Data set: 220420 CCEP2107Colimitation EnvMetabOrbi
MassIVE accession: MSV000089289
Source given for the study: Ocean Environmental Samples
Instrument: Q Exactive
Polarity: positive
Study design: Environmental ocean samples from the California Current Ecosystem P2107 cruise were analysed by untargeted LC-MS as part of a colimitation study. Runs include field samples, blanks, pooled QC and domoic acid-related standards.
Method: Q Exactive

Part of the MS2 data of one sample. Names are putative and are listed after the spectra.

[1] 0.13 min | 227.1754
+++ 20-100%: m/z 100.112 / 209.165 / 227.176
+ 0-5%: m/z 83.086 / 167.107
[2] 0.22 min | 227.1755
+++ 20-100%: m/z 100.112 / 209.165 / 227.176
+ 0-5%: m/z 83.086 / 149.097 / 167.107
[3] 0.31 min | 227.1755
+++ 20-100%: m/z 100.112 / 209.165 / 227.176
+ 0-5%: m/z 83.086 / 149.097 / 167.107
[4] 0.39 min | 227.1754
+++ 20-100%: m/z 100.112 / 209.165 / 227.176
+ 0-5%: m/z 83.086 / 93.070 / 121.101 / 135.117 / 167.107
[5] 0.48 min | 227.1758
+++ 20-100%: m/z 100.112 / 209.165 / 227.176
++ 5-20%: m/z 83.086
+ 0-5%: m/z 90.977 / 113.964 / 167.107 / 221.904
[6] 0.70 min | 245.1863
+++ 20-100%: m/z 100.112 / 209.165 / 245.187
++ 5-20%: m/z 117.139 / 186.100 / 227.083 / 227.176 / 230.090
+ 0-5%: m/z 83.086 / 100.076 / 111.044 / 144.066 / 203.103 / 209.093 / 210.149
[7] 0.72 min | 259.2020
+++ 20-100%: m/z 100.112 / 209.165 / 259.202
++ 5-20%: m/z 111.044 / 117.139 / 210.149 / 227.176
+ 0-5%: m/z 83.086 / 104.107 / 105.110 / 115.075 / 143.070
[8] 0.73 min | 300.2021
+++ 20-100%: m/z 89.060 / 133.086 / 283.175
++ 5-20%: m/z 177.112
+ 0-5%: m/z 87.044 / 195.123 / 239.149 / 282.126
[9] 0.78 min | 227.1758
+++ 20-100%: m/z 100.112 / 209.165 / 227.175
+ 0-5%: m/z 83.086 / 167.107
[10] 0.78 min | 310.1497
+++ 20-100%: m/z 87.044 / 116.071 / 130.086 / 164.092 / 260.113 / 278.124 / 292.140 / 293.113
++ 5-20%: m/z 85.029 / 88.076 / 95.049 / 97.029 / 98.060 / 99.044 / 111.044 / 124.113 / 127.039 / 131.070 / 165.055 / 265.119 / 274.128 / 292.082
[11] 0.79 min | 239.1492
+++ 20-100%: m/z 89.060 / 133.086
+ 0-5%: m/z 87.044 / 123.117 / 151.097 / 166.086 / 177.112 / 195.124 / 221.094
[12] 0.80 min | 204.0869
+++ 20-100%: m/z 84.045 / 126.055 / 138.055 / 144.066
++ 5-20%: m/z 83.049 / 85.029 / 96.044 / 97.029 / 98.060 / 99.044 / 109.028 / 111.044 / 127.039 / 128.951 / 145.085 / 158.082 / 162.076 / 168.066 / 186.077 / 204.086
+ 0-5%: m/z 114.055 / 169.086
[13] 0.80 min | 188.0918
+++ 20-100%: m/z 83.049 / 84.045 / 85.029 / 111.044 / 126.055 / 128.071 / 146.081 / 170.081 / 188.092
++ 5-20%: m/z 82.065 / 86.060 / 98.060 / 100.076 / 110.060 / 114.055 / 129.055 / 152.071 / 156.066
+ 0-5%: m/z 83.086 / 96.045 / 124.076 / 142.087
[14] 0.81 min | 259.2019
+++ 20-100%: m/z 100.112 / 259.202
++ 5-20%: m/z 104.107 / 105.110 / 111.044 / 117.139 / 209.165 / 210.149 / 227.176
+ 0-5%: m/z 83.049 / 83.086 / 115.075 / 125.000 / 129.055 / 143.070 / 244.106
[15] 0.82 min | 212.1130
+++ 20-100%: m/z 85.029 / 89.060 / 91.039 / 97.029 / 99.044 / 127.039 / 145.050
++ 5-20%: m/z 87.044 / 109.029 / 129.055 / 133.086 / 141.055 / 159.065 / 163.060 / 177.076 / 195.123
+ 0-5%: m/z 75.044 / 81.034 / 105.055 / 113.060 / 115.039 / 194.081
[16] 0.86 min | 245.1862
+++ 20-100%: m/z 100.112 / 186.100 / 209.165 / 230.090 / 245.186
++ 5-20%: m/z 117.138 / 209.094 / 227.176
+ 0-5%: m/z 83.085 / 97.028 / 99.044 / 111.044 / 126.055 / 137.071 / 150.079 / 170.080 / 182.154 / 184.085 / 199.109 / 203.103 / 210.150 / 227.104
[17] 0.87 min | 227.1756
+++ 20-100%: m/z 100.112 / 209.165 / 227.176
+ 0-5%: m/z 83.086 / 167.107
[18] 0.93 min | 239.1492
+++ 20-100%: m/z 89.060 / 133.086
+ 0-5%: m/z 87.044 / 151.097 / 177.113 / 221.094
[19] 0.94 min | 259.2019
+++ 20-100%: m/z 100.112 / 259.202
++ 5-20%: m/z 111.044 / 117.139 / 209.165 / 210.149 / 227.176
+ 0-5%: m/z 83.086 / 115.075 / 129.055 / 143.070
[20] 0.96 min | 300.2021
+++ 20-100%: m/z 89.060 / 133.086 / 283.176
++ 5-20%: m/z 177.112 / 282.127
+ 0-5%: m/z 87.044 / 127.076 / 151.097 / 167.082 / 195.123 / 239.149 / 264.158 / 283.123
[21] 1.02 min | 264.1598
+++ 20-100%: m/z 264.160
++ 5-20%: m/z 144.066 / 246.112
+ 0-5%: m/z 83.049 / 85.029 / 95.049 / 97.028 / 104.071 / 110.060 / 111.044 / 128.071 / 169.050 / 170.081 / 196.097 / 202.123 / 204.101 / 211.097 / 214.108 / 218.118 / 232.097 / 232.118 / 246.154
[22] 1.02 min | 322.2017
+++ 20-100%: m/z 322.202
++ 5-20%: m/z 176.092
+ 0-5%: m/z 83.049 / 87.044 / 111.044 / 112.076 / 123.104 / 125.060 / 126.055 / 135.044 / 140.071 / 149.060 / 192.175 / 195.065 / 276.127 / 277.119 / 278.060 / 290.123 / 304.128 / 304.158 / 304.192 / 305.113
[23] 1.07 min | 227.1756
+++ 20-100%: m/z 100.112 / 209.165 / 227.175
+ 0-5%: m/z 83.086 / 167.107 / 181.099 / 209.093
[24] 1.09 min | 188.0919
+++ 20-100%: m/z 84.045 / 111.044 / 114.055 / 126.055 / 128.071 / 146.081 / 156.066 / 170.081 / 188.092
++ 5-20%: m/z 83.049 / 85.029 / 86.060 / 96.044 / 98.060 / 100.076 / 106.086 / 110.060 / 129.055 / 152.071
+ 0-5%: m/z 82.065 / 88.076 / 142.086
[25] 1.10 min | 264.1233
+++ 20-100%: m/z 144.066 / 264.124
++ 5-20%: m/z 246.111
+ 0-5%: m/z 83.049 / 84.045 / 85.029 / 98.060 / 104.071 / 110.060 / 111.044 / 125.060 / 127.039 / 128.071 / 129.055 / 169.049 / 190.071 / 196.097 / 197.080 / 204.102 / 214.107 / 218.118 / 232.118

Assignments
1 (227.1754): The ion is C12H23N2O2+. Estimated probability 1.00.
Fragment ions: 227.176: C12H23N2O2+ precursor; 209.165: C12H21N2O+ loss of H2O; 100.112: C6H14N+; 83.086: C6H11+
2 (227.1755): The ion is C12H23N2O2+. Estimated probability 1.00.
Fragment ions: 227.176: C12H23N2O2+ precursor; 209.165: C12H21N2O+ loss of H2O; 167.107: C10H15O2+ loss of C2H8N2; 100.112: C6H14N+; 83.086: C6H11+
3 (227.1755): The ion is C12H23N2O2+. Estimated probability 1.00.
Fragment ions: 227.176: C12H23N2O2+ precursor; 209.165: C12H21N2O+ loss of H2O; 167.107: C10H15O2+ loss of C2H8N2; 100.112: C6H14N+; 83.086: C6H11+
4 (227.1754): The ion is C12H23N2O2+. Estimated probability 1.00.
Fragment ions: 227.176: C12H23N2O2+ precursor; 209.165: C12H21N2O+ loss of H2O; 100.112: C6H14N+; 83.086: C6H11+
5 (227.1758): The ion is C12H23N2O2+.
Fragment ions: 227.176: C12H23N2O2+ precursor; 209.165: C12H21N2O+ loss of H2O; 100.112: C6H14N+; 83.086: C6H11+
6 (245.1863): Likely formula C12H24N2O3 ([M+H]+, ion C12H25N2O3+).
Fragment ions: 245.187: C12H25N2O3+ precursor; 227.176: C12H23N2O2+ loss of H2O; 210.149: C12H20NO2+ loss of H2O + NH3; 209.165: C12H21N2O+ loss of 2 H2O; 117.139: C6H17N2+; 100.112: C6H14N+; 100.076: C5H10NO+; 83.086: C6H11+
Possible structures for C12H24N2O3 [M+H]+ (probability): 6-(6-aminohexylamino)-6-oxohexanoic acid, NCCCCCCNC(=O)CCCCC(=O)O (in silico), p=0.22; none of these, p=0.78
7 (259.2020): Likely formula C13H26N2O3 ([M+H]+, ion C13H27N2O3+).
Fragment ions: 259.202: C13H27N2O3+ precursor; 227.176: C12H23N2O2+ loss of CH4O; 210.149: C12H20NO2+ loss of CH7NO; 209.165: C12H21N2O+ loss of CH6O2; 117.139: C6H17N2+; 111.044: C6H7O2+; 100.112: C6H14N+
Possible structures for C13H26N2O3 [M+H]+ (probability): methyl 6-(6-aminohexylamino)-6-oxohexanoate, COC(=O)CCCCC(=O)NCCCCCCN, p=0.45; 7-(6-aminohexylamino)-7-oxoheptanoic acid, NCCCCCCNC(=O)CCCCCC(=O)O, p=0.18; none of these, p=0.37
8 (300.2021): C12H26O7, seen as [M+NH4]+; assigned to Hexaethylene glycol, OCCOCCOCCOCCOCCOCCO. Likely class: Organooxygen compounds. Estimated probability 0.94.
Fragment ions: 283.175: C12H27O7+ loss of NH3; 133.086: C6H13O3+ (piece *CCOCCOCCO); 89.060: C4H9O2+ (piece *CCOCCO)
Possible structures for C12H26O7 [M+NH4]+ (probability): Hexaethylene glycol, OCCOCCOCCOCCOCCOCCO, p=0.94; none of these, p=0.06
9 (227.1758): The ion is C12H23N2O2+.
Fragment ions: 227.175: C12H23N2O2+ precursor; 209.165: C12H21N2O+ loss of H2O; 100.112: C6H14N+; 83.086: C6H11+
10 (310.1497): The ion is C12H24NO8+. Estimated probability 1.00.
Fragment ions: 292.140: C12H22NO7+ loss of H2O; 278.124: C11H20NO7+ loss of CH4O; 274.128: C12H20NO6+ loss of 2 H2O; 260.113: C11H18NO6+ loss of CH6O2; 165.055: C9H9O3+; 164.092: C6H14NO4+; 131.070: C6H11O3+; 130.086: C6H12NO2+; 127.039: C6H7O3+; 124.113: C8H14N+; 116.071: C5H10NO2+; 111.044: C6H7O2+; 99.044: C5H7O2+; 98.060: C5H8NO+; 97.029: C5H5O2+; 95.049: C6H7O+; 88.076: C4H10NO+; 87.044: C4H7O2+; 85.029: C4H5O2+
11 (239.1492): The ion is C10H23O6+. Possibly formed in the source.
Fragment ions: 133.086: C6H13O3+; 89.060: C4H9O2+
12 (204.0869): The ion is C8H14NO5+. Possibly formed in the source. Estimated probability 1.00.
Fragment ions: 204.086: C8H14NO5+ precursor; 186.077: C8H12NO4+ loss of H2O; 168.066: C8H10NO3+ loss of 2 H2O; 162.076: C6H12NO4+ loss of C2H2O; 158.082: C7H12NO3+ loss of CH2O2; 144.066: C6H10NO3+ loss of C2H4O2; 138.055: C7H8NO2+ loss of CH6O3; 127.039: C6H7O3+ loss of C2H7NO2; 126.055: C6H8NO2+ loss of C2H6O3; 114.055: C5H8NO2+ loss of C3H6O3; 111.044: C6H7O2+ loss of C2H7NO3; 109.028: C6H5O2+ loss of C2H9NO3; 99.044: C5H7O2+; 98.060: C5H8NO+; 97.029: C5H5O2+; 96.044: C5H6NO+; 85.029: C4H5O2+; 84.045: C4H6NO+; 83.049: C5H7O+
13 (188.0918): The ion is C8H14NO4+. Likely class: Organooxygen compounds.
Fragment ions: 188.092: C8H14NO4+ precursor; 170.081: C8H12NO3+ loss of H2O; 156.066: C7H10NO3+ loss of CH4O; 152.071: C8H10NO2+ loss of 2 H2O; 146.081: C6H12NO3+ loss of C2H2O; 142.087: C7H12NO2+ loss of CH2O2; 129.055: C6H9O3+ loss of C2H5NO; 128.071: C6H10NO2+ loss of C2H4O2; 126.055: C6H8NO2+ loss of C2H6O2; 114.055: C5H8NO2+ loss of C3H6O2; 111.044: C6H7O2+ loss of C2H7NO2; 110.060: C6H8NO+ loss of C2H6O3; 100.076: C5H10NO+ loss of C3H4O3; 98.060: C5H8NO+ loss of C3H6O3; 96.045: C5H6NO+ loss of C3H8O3; 86.060: C4H8NO+; 85.029: C4H5O2+; 84.045: C4H6NO+; 83.049: C5H7O+; 82.065: C5H8N+
14 (259.2019): Likely formula C13H26N2O3 ([M+H]+, ion C13H27N2O3+).
Fragment ions: 259.202: C13H27N2O3+ precursor; 227.176: C12H23N2O2+ loss of CH4O; 210.149: C12H20NO2+ loss of CH7NO; 209.165: C12H21N2O+ loss of CH6O2; 117.139: C6H17N2+; 111.044: C6H7O2+; 104.107: C5H14NO+; 100.112: C6H14N+
Possible structures for C13H26N2O3 [M+H]+ (probability): methyl 6-(6-aminohexylamino)-6-oxohexanoate, COC(=O)CCCCC(=O)NCCCCCCN, p=0.45; 7-(6-aminohexylamino)-7-oxoheptanoic acid, NCCCCCCNC(=O)CCCCCC(=O)O, p=0.18; none of these, p=0.37
15 (212.1130): Likely formula C7H14O6 ([M+NH4]+, ion C7H18NO6+).
Fragment ions: 177.076: C7H13O5+ loss of H2O + NH3; 163.060: C6H11O5+ loss of CH7NO; 159.065: C7H11O4+ loss of 2 H2O + NH3; 145.050: C6H9O4+ loss of CH9NO2; 141.055: C7H9O3+ loss of H9NO3; 133.086: C6H13O3+ loss of CH5NO3; 129.055: C6H9O3+ loss of CH9NO3; 127.039: C6H7O3+ loss of CH11NO3; 109.029: C6H5O2+; 105.055: C4H9O3+; 99.044: C5H7O2+; 97.029: C5H5O2+; 91.039: C3H7O3+; 89.060: C4H9O2+; 87.044: C4H7O2+; 85.029: C4H5O2+; 81.034: C5H5O+
16 (245.1862): Likely formula C12H24N2O3 ([M+H]+, ion C12H25N2O3+).
Fragment ions: 245.186: C12H25N2O3+ precursor; 227.176: C12H23N2O2+ loss of H2O; 210.150: C12H20NO2+ loss of H2O + NH3; 209.165: C12H21N2O+ loss of 2 H2O; 117.138: C6H17N2+; 100.112: C6H14N+; 83.085: C6H11+
17 (227.1756): The ion is C12H23N2O2+. Estimated probability 1.00.
Fragment ions: 227.176: C12H23N2O2+ precursor; 209.165: C12H21N2O+ loss of H2O; 167.107: C10H15O2+ loss of C2H8N2; 100.112: C6H14N+
18 (239.1492): The ion is C10H23O6+. Estimated probability 1.00.
Fragment ions: 177.113: C8H17O4+ loss of C2H6O2; 133.086: C6H13O3+; 89.060: C4H9O2+
19 (259.2019): Likely formula C13H26N2O3 ([M+H]+, ion C13H27N2O3+).
Fragment ions: 259.202: C13H27N2O3+ precursor; 227.176: C12H23N2O2+ loss of CH4O; 210.149: C12H20NO2+ loss of CH7NO; 209.165: C12H21N2O+ loss of CH6O2; 117.139: C6H17N2+; 111.044: C6H7O2+; 100.112: C6H14N+; 83.086: C6H11+
Possible structures for C13H26N2O3 [M+H]+ (probability): methyl 6-(6-aminohexylamino)-6-oxohexanoate, COC(=O)CCCCC(=O)NCCCCCCN, p=0.45; 7-(6-aminohexylamino)-7-oxoheptanoic acid, NCCCCCCNC(=O)CCCCCC(=O)O, p=0.18; none of these, p=0.37
20 (300.2021): C12H26O7, seen as [M+NH4]+; assigned to Hexaethylene glycol, OCCOCCOCCOCCOCCOCCO. Likely class: Organooxygen compounds. Estimated probability 0.94.
Fragment ions: 283.176: C12H27O7+ loss of NH3; 239.149: C10H23O6+ (piece *OCCOCCOCCOCCOCCO); 133.086: C6H13O3+ (piece *CCOCCOCCO); 89.060: C4H9O2+ (piece *CCOCCO)
Possible structures for C12H26O7 [M+NH4]+ (probability): Hexaethylene glycol, OCCOCCOCCOCCOCCOCCO, p=0.94; none of these, p=0.06
21 (264.1598): The ion is C15H22NO3+.
Fragment ions: 264.160: C15H22NO3+ precursor; 218.118: C13H16NO2+ loss of C2H6O; 204.101: C12H14NO2+ loss of C3H8O; 202.123: C13H16NO+ loss of C2H6O2; 196.097: C10H14NO3+ loss of C5H8; 170.081: C8H12NO3+ loss of C7H10; 144.066: C6H10NO3+; 128.071: C6H10NO2+; 111.044: C6H7O2+; 110.060: C6H8NO+; 104.071: C4H10NO2+; 97.028: C5H5O2+; 95.049: C6H7O+; 85.029: C4H5O2+; 83.049: C5H7O+
22 (322.2017): The ion is C18H28NO4+.
Fragment ions: 322.202: C18H28NO4+ precursor; 195.065: C10H11O4+; 192.175: C13H22N+; 176.092: C7H14NO4+; 149.060: C9H9O2+; 140.071: C7H10NO2+; 135.044: C8H7O2+; 126.055: C6H8NO2+; 125.060: C7H9O2+; 112.076: C6H10NO+; 111.044: C6H7O2+; 87.044: C4H7O2+; 83.049: C5H7O+
23 (227.1756): The ion is C12H23N2O2+.
Fragment ions: 227.175: C12H23N2O2+ precursor; 209.165: C12H21N2O+ loss of H2O; 167.107: C10H15O2+ loss of C2H8N2; 100.112: C6H14N+
24 (188.0919): The ion is C8H14NO4+. Estimated probability 1.00.
Fragment ions: 188.092: C8H14NO4+ precursor; 170.081: C8H12NO3+ loss of H2O; 156.066: C7H10NO3+ loss of CH4O; 152.071: C8H10NO2+ loss of 2 H2O; 146.081: C6H12NO3+ loss of C2H2O; 142.086: C7H12NO2+ loss of CH2O2; 129.055: C6H9O3+ loss of C2H5NO; 128.071: C6H10NO2+ loss of C2H4O2; 126.055: C6H8NO2+ loss of C2H6O2; 114.055: C5H8NO2+ loss of C3H6O2; 111.044: C6H7O2+ loss of C2H7NO2; 110.060: C6H8NO+ loss of C2H6O3; 106.086: C4H12NO2+ loss of C4H2O2; 100.076: C5H10NO+ loss of C3H4O3; 98.060: C5H8NO+ loss of C3H6O3; 96.044: C5H6NO+ loss of C3H8O3; 86.060: C4H8NO+; 85.029: C4H5O2+; 84.045: C4H6NO+; 83.049: C5H7O+
25 (264.1233): The ion is C14H18NO4+.
Fragment ions: 264.124: C14H18NO4+ precursor; 218.118: C13H16NO2+ loss of CH2O2; 214.107: C10H16NO4+ loss of C4H2; 204.102: C12H14NO2+ loss of C2H4O2; 197.080: C10H13O4+ loss of C4H5N; 196.097: C10H14NO3+ loss of C4H4O; 169.049: C8H9O4+ loss of C6H9N; 144.066: C6H10NO3+; 129.055: C6H9O3+; 128.071: C6H10NO2+; 127.039: C6H7O3+; 125.060: C7H9O2+; 111.044: C6H7O2+; 110.060: C6H8NO+; 104.071: C4H10NO2+; 98.060: C5H8NO+; 85.029: C4H5O2+; 84.045: C4H6NO+; 83.049: C5H7O+
